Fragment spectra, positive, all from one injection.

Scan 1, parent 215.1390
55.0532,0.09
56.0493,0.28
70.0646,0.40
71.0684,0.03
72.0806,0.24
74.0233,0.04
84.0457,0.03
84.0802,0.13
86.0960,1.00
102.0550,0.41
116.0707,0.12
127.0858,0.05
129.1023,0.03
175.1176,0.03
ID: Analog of Leu-Glu (CC(C)CC(N)C(=O)NC(CCC(=O)O)C(=O)O); mass difference -46.0055, -CH2O2. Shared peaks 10, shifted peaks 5. Ion C10H19N2O3+, neutral C10H18N2O3. The formula is firmer than the structure. Eluted at 3.6 min.
Peak assignments: 56.0493 C3H6N+ (loss of C7H13NO3); 70.0646 C4H8N+ (loss of C6H11NO3); 72.0806 C4H10N+ (loss of C6H9NO3); 84.0802 C5H10N+ (loss of C5H9NO3); 86.0960 C5H12N+ (loss of C5H7NO3); 102.0550 C4H8NO2+ (loss of C6H11NO); 116.0707 C5H10NO2+ (loss of C5H9NO); 129.1023 C6H13N2O+ (loss of C4H6O2)

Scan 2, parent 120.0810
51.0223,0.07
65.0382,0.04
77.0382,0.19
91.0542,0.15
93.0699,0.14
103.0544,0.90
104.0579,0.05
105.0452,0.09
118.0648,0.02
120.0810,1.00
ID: The ion is C8H10N+. Possibly formed in the source. Estimated probability 1.00. Eluted at 3.6 min.
Peak assignments: 51.0223 C4H3+ (loss of C4H7N); 65.0382 C5H5+ (loss of C3H5N); 77.0382 C6H5+ (loss of C2H5N); 91.0542 C7H7+ (loss of CH3N); 93.0699 C7H9+ (loss of HCN); 103.0544 C8H7+ (loss of NH3); 120.0810 precursor

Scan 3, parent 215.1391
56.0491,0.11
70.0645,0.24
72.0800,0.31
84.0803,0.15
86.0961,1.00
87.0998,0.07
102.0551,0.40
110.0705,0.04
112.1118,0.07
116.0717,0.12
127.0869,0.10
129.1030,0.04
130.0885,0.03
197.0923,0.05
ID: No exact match. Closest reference: H-Leu-Ile-OH, CCC(C)C(NC(=O)C(N)CC(C)C)C(=O)O ([M+H]+ 245.1860), shifted by -30.0470 (-C2H6). (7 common, 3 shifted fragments) Ion C10H19N2O3+, neutral C10H18N2O3. Treat the relationship as a lead only. Eluted at 3.6 min.
Peak assignments: 56.0491 C3H6N+ (loss of C7H13NO3); 70.0645 C4H8N+ (loss of C6H11NO3); 72.0800 C4H10N+ (loss of C6H9NO3); 84.0803 C5H10N+ (loss of C5H9NO3); 86.0961 C5H12N+ (loss of C5H7NO3); 102.0551 C4H8NO2+ (loss of C6H11NO); 129.1030 C6H13N2O+ (loss of C4H6O2)

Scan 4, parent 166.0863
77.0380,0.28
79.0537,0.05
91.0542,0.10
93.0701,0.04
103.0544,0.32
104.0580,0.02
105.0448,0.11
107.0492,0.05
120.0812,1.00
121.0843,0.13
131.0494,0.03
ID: [M+H]+ of Phenylalanine (C9H11NO2); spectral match. NC(Cc1ccccc1)C(=O)O. Belongs to Organic acids and derivatives > Carboxylic acids and derivatives. Eluted at 3.6 min.
Peak assignments: 77.0380 C6H5+ phenyl; 79.0537 C6H7+ (*c1ccccc1); 91.0542 C7H7+ benzyl/tropylium; 93.0701 C7H9+ (*Cc1ccccc1); 103.0544 C8H7+ (loss of CH5NO2); 107.0492 C7H7O+ (loss of C2H5NO); 120.0812 C8H10N+ phenylalanine immonium

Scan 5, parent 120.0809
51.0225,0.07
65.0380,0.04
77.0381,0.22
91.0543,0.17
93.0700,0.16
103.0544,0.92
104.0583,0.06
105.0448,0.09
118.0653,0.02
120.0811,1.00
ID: The ion is C8H10N+. Possibly formed in the source. Estimated probability 1.00. Eluted at 3.6 min.
Peak assignments: 51.0225 C4H3+ (loss of C4H7N); 65.0380 C5H5+ (loss of C3H5N); 77.0381 C6H5+ (loss of C2H5N); 91.0543 C7H7+ (loss of CH3N); 93.0700 C7H9+ (loss of HCN); 103.0544 C8H7+ (loss of NH3); 120.0811 precursor

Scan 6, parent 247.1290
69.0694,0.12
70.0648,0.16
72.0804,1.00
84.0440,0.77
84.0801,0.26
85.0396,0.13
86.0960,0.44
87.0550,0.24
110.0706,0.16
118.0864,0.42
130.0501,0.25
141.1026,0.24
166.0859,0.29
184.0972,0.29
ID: C10H19N2O5+; most likely C10H18N2O5 as [M+H]+. No structure assigned. Likely class: Carboxylic acids and derivatives. Estimated probability 0.95. Eluted at 3.6 min.
Peak assignments: 69.0694 C5H9+ (loss of C5H10N2O5); 70.0648 C4H8N+ (loss of C6H11NO5); 72.0804 C4H10N+ (loss of C6H9NO5); 84.0440 C4H6NO+ (loss of C6H13NO4); 84.0801 C5H10N+ (loss of C5H9NO5); 85.0396 C3H5N2O+ (loss of C7H14O4); 86.0960 C5H12N+ (loss of C5H7NO5); 87.0550 C3H7N2O+ (loss of C7H12O4); 118.0864 C5H12NO2+ (loss of C5H7NO3); 130.0501 C5H8NO3+ (loss of C5H11NO2); 141.1026 C7H13N2O+ (loss of C3H6O4); 166.0859 C9H12NO2+ (loss of CH7NO3); 184.0972 C9H14NO3+ (loss of CH5NO2)
Ranked candidates for C10H18N2O5 [M+H]+: 0.25 gamma-glutamylvaline, CC(C)C(NC(=O)CCC(N)C(=O)O)C(=O)O; 0.07 H-glu-val-oh, CC(C)C(NC(=O)C(N)CCC(=O)O)C(=O)O; 0.05 Asp-Ile, CCC(C)C(NC(=O)C(N)CC(=O)O)C(=O)O; 0.04 2-amino-5-[[(1S)-1-carboxybutyl]amino]-5-oxopentanoic acid, CCCC(NC(=O)CCC(N)C(=O)O)C(=O)O; 0.59 not listed

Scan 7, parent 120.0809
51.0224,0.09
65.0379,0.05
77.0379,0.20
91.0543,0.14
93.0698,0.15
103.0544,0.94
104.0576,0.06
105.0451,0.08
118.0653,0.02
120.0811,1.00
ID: The ion is C8H10N+. Possibly formed in the source. Estimated probability 1.00. Eluted at 3.6 min.
Peak assignments: 51.0224 C4H3+ (loss of C4H7N); 65.0379 C5H5+ (loss of C3H5N); 77.0379 C6H5+ (loss of C2H5N); 91.0543 C7H7+ (loss of CH3N); 93.0698 C7H9+ (loss of HCN); 103.0544 C8H7+ (loss of NH3); 120.0811 precursor

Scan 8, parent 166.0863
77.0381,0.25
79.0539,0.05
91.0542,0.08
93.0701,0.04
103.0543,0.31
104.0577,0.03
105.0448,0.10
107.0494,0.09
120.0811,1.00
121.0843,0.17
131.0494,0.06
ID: [M+H]+, C9H11NO2, NC(Cc1ccccc1)C(=O)O, Phenylalanine [level 2]. (Organic acids and derivatives > Carboxylic acids and derivatives) Possibly an in-source product of scan 6. Eluted at 3.6 min.
Peak assignments: 77.0381 C6H5+ phenyl; 79.0539 C6H7+ (*c1ccccc1); 91.0542 C7H7+ benzyl/tropylium; 93.0701 C7H9+ (*Cc1ccccc1); 103.0543 C8H7+ (loss of CH5NO2); 107.0494 C7H7O+ (loss of C2H5NO); 120.0811 C8H10N+ phenylalanine immonium

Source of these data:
Organism or sample type: Pseudomonas aeruginosa
Mass spectrometer: timsTOF Pro
Sample metadata: extract: methanol; method: reversed-phase C18 LC-MS, ESI positive, timsTOF Pro; material: bacterial cell pellet; time: grown to OD600 about 2; medium: LB medium; strain: isolate ESP088
Study: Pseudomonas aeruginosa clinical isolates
Tags: Pseudomonas aeruginosa
Accession: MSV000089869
